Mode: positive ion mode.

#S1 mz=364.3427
strong (>30%): 57.0704 [C4H9+] 71.0858 [C5H11+] 85.1013 [C6H13+] 89.0598 151.0967 [C6H15O4+]
medium (5-30%): 90.9767 133.0863 263.2009 301.1461 347.3157 [C20H43O4+ (NH3 lost)]
Best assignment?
C20H46NO4+; most likely C20H42O4 as [M+NH4]+. No structure assigned. Likely class: Organooxygen compounds. RT = 6.4 min.
Candidates for C20H42O4 [M+NH4]+, with the chance of each: 2-[2-(2-tetradecoxyethoxy)ethoxy]ethanol, CCCCCCCCCCCCCCOCCOCCOCCO 0.44 | not listed 0.56

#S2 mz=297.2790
strong (>30%): 57.0704 [C4H9+] 69.0702 [C5H9+] 81.0700 [C6H9+] 83.0857 [C6H11+] 95.0856 [C7H11+] 97.1013 [C7H13+] 121.1014 [C9H13+] 135.1171 [C10H15+] 149.1327 [C11H17+] 247.2421 [C18H31+ (CH6O2 lost)]
Annotation?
The ion is C19H37O2+. Likely class: Fatty Acyls. RT = 6.7 min

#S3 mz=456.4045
strong (>30%): 85.0285 [C4H5O2+] 456.4038 [C27H54NO4+ precursor]
medium (5-30%): 60.0812 [C3H10N+] 95.0856 [C7H11+] 109.1014 [C8H13+] 163.1481 [C12H19+] 165.0912 [C10H13O2+] 191.1800 [C14H23+] 203.1798 [C15H23+] 411.3621
Annotation?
acylcarnitine; CAR 20:0; C27H53NO4; [M+H]+. RT = 6.5 min

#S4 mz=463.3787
strong (>30%): 165.0912 [C10H13O2+]
medium (5-30%): 57.0704 [C4H9+] 71.0859 [C5H11+] 89.0598 133.0863 149.0963 [C10H13O+] 164.9302 166.0945
weak (<5%): 81.0701 [C6H9+] 85.1014 [C6H13+]
Which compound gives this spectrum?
The ion is C29H51O4+. Likely class: Prenol lipids. RT = 6.2 min

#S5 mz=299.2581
strong (>30%): 57.0704 [C4H9+] 67.0546 [C5H7+] 69.0702 [C5H9+] 71.0858 [C5H11+] 81.0700 [C6H9+] 83.0857 [C6H11+] 95.0856 [C7H11+] 97.1013 [C7H13+] 123.1171 [C9H15+] 141.1278 [C9H17O+]
What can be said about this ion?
The ion is C18H35O3+. Likely class: Fatty Acyls. RT = 6.8 min

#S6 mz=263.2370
strong (>30%): 67.0546 [C5H7+] 81.0700 [C6H9+] 95.0856 [C7H11+] 109.1014 [C8H13+] 121.1014 [C9H13+] 122.0715 245.2265 [C18H29+ (H2O lost)] 263.2370 [C18H31O+ precursor]
medium (5-30%): 107.0857 [C8H11+] 133.1015 [C10H13+]
What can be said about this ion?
The ion is C18H31O+. Likely class: Fatty Acyls. RT = 6.8 min

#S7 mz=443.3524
strong (>30%): 149.0963 [C10H13O+] 165.0912 [C10H13O2+]
medium (5-30%): 69.0702 [C5H9+] 81.0700 [C6H9+] 95.0856 [C7H11+] 109.1014 [C8H13+] 121.1014 [C9H13+] 123.1171 [C9H15+] 135.1172 [C10H15+] 150.0997
What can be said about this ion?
The ion is C29H47O3+. Likely class: Prenol lipids. RT = 6.7 min

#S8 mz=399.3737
strong (>30%): 399.3739 [C27H47N2+ precursor]
medium (5-30%): 81.0701 [C6H9+] 137.1078 [C8H13N2+]
weak (<5%): 83.0857 [C6H11+] 86.0966 [C5H12N+] 95.0857 [C7H11+] 109.1014 [C8H13+] 135.0446 138.0917 160.0996 [C10H12N2+•]
Best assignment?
Ion C27H47N2+; neutral C27H46N2, RDBE 6; structure open. RT = 6.5 min

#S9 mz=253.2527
strong (>30%): 57.0704 [C4H9+] 67.0546 [C5H7+] 71.0858 [C5H11+] 81.0701 [C6H9+] 95.0856 [C7H11+] 109.1014 [C8H13+] 123.1171 [C9H15+] 141.1278 [C9H17O+] 253.2527 [C17H33O+ precursor]
medium (5-30%): 184.8894
Identity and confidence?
The ion is C17H33O+. Likely class: Fatty Acyls. RT = 6.8 min

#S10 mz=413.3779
strong (>30%): 149.0963 [C10H13O+]
medium (5-30%): 69.0702 [C5H9+] 150.0996
weak (<5%): 55.0548 57.0704 81.0701 83.0857 [C6H11+] 95.0856 97.1013 111.1170
Identity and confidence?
The ion is C29H49O+. RT = 7.0 min

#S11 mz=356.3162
strong (>30%): 69.0702 [C5H9+] 72.0811 [C4H10N+] 83.0856 [C6H11+] 86.0966 [C5H12N+] 95.0856 [C7H11+] 97.1013 [C7H13+] 123.1171 [C9H15+] 135.1172 [C10H15+] 141.0916 [C8H13O2+] 279.2314 [C18H31O2+ (C3H11NO lost)]
What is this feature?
C21H42NO3+; most likely C21H41NO3 as [M+H]+. No structure assigned. RT = 6.6 min

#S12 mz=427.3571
strong (>30%): 165.0913 [C10H13O2+]
medium (5-30%): 69.0703 [C5H9+] 83.0857 [C6H11+] 97.1013 [C7H13+] 149.0964 [C10H13O+] 163.1119 [C11H15O+] 166.0946 177.0914 [C11H13O2+] 191.1071 [C12H15O2+] 205.1228 [C13H17O2+]
What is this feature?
The ion is C29H47O2+. Likely class: Prenol lipids. RT = 6.8 min

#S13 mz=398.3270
strong (>30%): 380.3162 [C23H42NO3+ (H2O lost)]
medium (5-30%): 69.0702 [C5H9+] 81.0700 [C6H9+] 95.0856 [C7H11+] 98.0601 [C5H8NO+] 99.0441 [C5H7O2+] 140.0710 [C7H10NO2+] 350.3056 [C22H40NO2+ (CH4O2 lost)] 359.2178 381.3192
Which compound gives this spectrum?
The ion is C23H44NO4+. RT = 6.9 min

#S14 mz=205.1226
strong (>30%): 205.1227 [C13H17O2+ precursor]
medium (5-30%): 113.9639 115.9642 149.0963 [C10H13O+ (C3H4O lost)] 177.1278 [C12H17O+ (CO lost)] 187.1123 [C13H15O+ (H2O lost)] 190.0993 [C12H14O2+•]
weak (<5%): 73.0651 [C4H9O+] 135.0806 [C9H11O+ (C4H6O lost)] 159.1169 [C12H15+ (CH2O2 lost)]
What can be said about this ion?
The ion is C13H17O2+. RT = 6.8 min

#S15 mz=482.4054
strong (>30%): 89.0598 133.0862
medium (5-30%): 57.0704 [C4H9+] 71.0858 [C5H11+] 85.1013 [C6H13+] 177.1124 283.1752 [C12H27O7+]
weak (<5%): 90.0631 284.1786 465.3788 [C25H53O7+ (NH3 lost)]
Which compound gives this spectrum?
C25H56NO7+; most likely C25H52O7 as [M+NH4]+. No structure assigned. Likely class: Organooxygen compounds. RT = 6.2 min.
Candidates for C25H52O7 [M+NH4]+, with the chance of each: CCCCCCCCCCCCCOCCOCCOCCOCCOCCOCCO 0.30 | CC(C)CCCCCCCCCCOCCOCCOCCOCCOCCOCCO 0.11 | not listed 0.59

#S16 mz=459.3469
strong (>30%): 165.0913 [C10H13O2+]
medium (5-30%): 69.0702 [C5H9+] 81.0701 [C6H9+] 95.0856 [C7H11+] 109.1014 [C8H13+] 149.0964 [C10H13O+] 166.0946 177.0914 [C11H13O2+] 191.1072 [C12H15O2+] 205.1227 [C13H17O2+]
Which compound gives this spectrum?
The ion is C29H47O4+. Likely class: Prenol lipids. RT = 6.6 min

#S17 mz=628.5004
strong (>30%): 57.0703 [C4H9+] 71.0858 [C5H11+] 89.0597 [C4H9O2+] 133.0863 [C6H13O3+]
medium (5-30%): 69.0702 [C5H9+] 85.1013 [C6H13+] 87.0441 [C4H7O2+] 103.0390 117.0911 [C6H13O2+] 177.1124 [C8H17O4+]
What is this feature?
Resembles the [M+NH4]+ spectrum of Polidocanol (CCCCCCCCCCCCOCCOCCOCCOCCOCCOCCOCCOCCOCCO, m/z 600.4681); the precursor differs by +C2H4. Likely C32H66O10, observed as [M+NH4]+. Probably C2H4 more (chain two carbons longer, or two methyls); the site is not known. The scaffold is a hypothesis. RT = 6.2 min

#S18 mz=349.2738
strong (>30%): 179.1433 [C12H19O+] 349.2738 [C22H37O3+ precursor]
medium (5-30%): 123.0807 [C8H11O+] 151.0966 180.1466
weak (<5%): 71.0859 [C5H11+] 81.0702 95.0855 109.0650 [C7H9O+] 331.2634 [C22H35O2+ (H2O lost)]
Identity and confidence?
The ion is C22H37O3+. RT = 6.7 min

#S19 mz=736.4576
strong (>30%): 76.0218 [C2H6NS+] 162.0220 [C5H8NO3S+] 165.0912 [C10H13O2+] 179.0488 308.0913
medium (5-30%): 116.0167 [C4H6NOS+] 130.0503 [C5H8NO3+] 144.0117 [C5H6NO2S+] 233.0590 [C8H13N2O4S+] 309.0950
Best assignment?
The ion is C39H66N3O8S+. RT = 6.7 min

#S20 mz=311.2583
strong (>30%): 67.0546 [C5H7+] 69.0702 [C5H9+] 81.0701 [C6H9+] 95.0856 [C7H11+] 107.0857 [C8H11+] 109.1014 [C8H13+] 121.1014 [C9H13+] 135.1172 [C10H15+] 153.1275 [C10H17O+] 279.2321 [C18H31O2+ (CH4O lost)]
What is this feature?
The ion is C19H35O3+. Likely class: Fatty Acyls. RT = 6.7 min

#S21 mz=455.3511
strong (>30%): 89.0597 189.1643 [C14H21+] 207.1747 [C14H23O+] 229.1588 [C16H21O+] 233.1538 [C15H21O2+] 455.3524 [C30H47O3+ precursor]
medium (5-30%): 57.0703 [C4H9+] 85.0285 [C4H5O2+] 247.1693 [C16H23O2+] 437.3417 [C30H45O2+ (H2O lost)]
Identity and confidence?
The ion is C30H47O3+. Likely class: Prenol lipids. RT = 6.3 min

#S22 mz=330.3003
strong (>30%): 57.0704 [C4H9+] 71.0858 [C5H11+] 81.0700 [C6H9+] 83.0856 [C6H11+] 97.1013 [C7H13+] 141.1278 [C9H17O+] 263.2370 [C18H31O+ (CH9NO2 lost)] 299.2582 [C18H35O3+ (CH5N lost)]
medium (5-30%): 69.0702 [C5H9+] 245.2265 [C18H29+ (CH11NO3 lost)]
What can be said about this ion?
The ion is C19H40NO3+. RT = 6.8 min

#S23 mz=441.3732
strong (>30%): 81.0701 [C6H9+] 95.0856 [C7H11+] 107.0857 [C8H11+] 109.1014 [C8H13+] 119.0858 [C9H11+] 121.1015 [C9H13+] 123.1171 [C9H15+] 135.1172 [C10H15+] 165.0913 [C10H13O2+] 405.3519 [C30H45+ (2 H2O lost)]
What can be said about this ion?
C30H49O2+; most likely C30H48O2 as [M+H]+. No structure assigned. Likely class: Prenol lipids. RT = 7.0 min.
Candidates for C30H48O2 [M+H]+, with the chance of each: allobetulone, CC1(C)CCC23CCC4(C)C(CCC5C6(C)CCC(=O)C(C)(C)C6CCC54C)C2C1OC3 0.08 | Canophyllal, CC1C(=O)CCC2C1(C)CCC1C2(C)CCC2(C)C3CC(C)(C)CCC3(C=O)CCC12C 0.06 | not listed 0.86

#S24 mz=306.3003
strong (>30%): 57.0704 [C4H9+] 71.0859 [C5H11+] 85.1013 [C6H13+] 89.0598 107.0704 [C4H11O3+]
medium (5-30%): 58.0737 72.0892 90.9766 99.1169 [C7H15+] 289.2738 [C17H37O3+ (NH3 lost)]
Best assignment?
C17H40NO3+; most likely C17H36O3 as [M+NH4]+. No structure assigned. Likely class: Organooxygen compounds. RT = 6.3 min.
Candidates for C17H36O3 [M+NH4]+, with the chance of each: 2-(2-tridecoxyethoxy)ethanol, CCCCCCCCCCCCCOCCOCCO 0.17 | not listed 0.83

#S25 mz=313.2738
strong (>30%): 57.0704 [C4H9+] 69.0702 [C5H9+] 71.0858 [C5H11+] 81.0701 [C6H9+] 83.0857 [C6H11+] 95.0856 [C7H11+] 97.1013 [C7H13+] 123.1171 [C9H15+] 141.1278 [C9H17O+] 299.2582 [C18H35O3+ (CH2 lost)]
What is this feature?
The ion is C19H37O3+. Likely class: Fatty Acyls. RT = 6.8 min

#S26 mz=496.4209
strong (>30%): 57.0704 [C4H9+] 71.0858 [C5H11+] 85.1013 [C6H13+] 89.0598 133.0863
medium (5-30%): 87.0441 [C4H7O2+] 103.0391 [C4H7O3+] 177.1125 283.1755 [C12H27O7+] 479.3935
Annotation?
C26H58NO7+; most likely C26H54O7 as [M+NH4]+. No structure assigned. Likely class: Organooxygen compounds. RT = 6.2 min.
Candidates for C26H54O7 [M+NH4]+, with the chance of each: 3,6,9,12,15,18-Hexaoxadotriacontan-1-ol, CCCCCCCCCCCCCCOCCOCCOCCOCCOCCOCCO 0.48 | not listed 0.52

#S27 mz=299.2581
strong (>30%): 57.0704 [C4H9+] 67.0546 [C5H7+] 69.0702 [C5H9+] 71.0858 [C5H11+] 81.0701 [C6H9+] 83.0857 [C6H11+] 95.0856 [C7H11+] 97.1013 [C7H13+] 123.1171 [C9H15+] 141.1278 [C9H17O+]
Best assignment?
The ion is C18H35O3+. Likely class: Fatty Acyls. RT = 6.2 min

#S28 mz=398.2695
strong (>30%): 84.0809 [C5H10N+] 86.0966 [C5H12N+] 98.0966 [C6H12N+] 135.0444 [C8H7O2+] 398.2692 [C25H36NO3+ precursor]
medium (5-30%): 69.0703 [C5H9+] 81.0701 [C6H9+] 95.0856 [C7H11+] 112.0760 [C6H10NO+] 137.1077
Identity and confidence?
C25H36NO3+; most likely C25H35NO3 as [M+H]+. No structure assigned. Likely class: Benzodioxoles. RT = 6.6 min.
Candidates for C25H35NO3 [M+H]+, with the chance of each: O=C(C=CCCCCCCCCC=Cc1ccc2c(c1)OCO2)N1CCCCC1 0.48 | not listed 0.52

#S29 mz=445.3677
strong (>30%): 165.0912 [C10H13O2+]
medium (5-30%): 69.0702 [C5H9+] 81.0700 [C6H9+] 83.0857 [C6H11+] 97.1013 [C7H13+] 149.0963 [C10H13O+] 166.0945 191.1071 [C12H15O2+] 203.1073 [C13H15O2+] 205.1227 [C13H17O2+]
What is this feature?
The ion is C29H49O3+. Likely class: Prenol lipids. RT = 6.8 min

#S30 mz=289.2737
strong (>30%): 57.0704 [C4H9+] 71.0859 [C5H11+] 85.1013 [C6H13+] 89.0598 107.0704 [C4H11O3+]
weak (<5%): 58.0738 72.0892 86.1047 99.1170 [C7H15+] 108.0738
Annotation?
C17H37O3+; most likely C17H36O3 as [M+H]+. No structure assigned. RT = 6.2 min.
Candidates for C17H36O3 [M+H]+, with the chance of each: 2-(2-tridecoxyethoxy)ethanol, CCCCCCCCCCCCCOCCOCCO 0.27 | not listed 0.73

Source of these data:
Sample origin: Homo sapiens
Instrument: Q Exactive
Study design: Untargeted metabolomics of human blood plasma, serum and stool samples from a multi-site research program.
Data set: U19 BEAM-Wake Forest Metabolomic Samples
Tags: Serum, Plasma, Fecal
Accession: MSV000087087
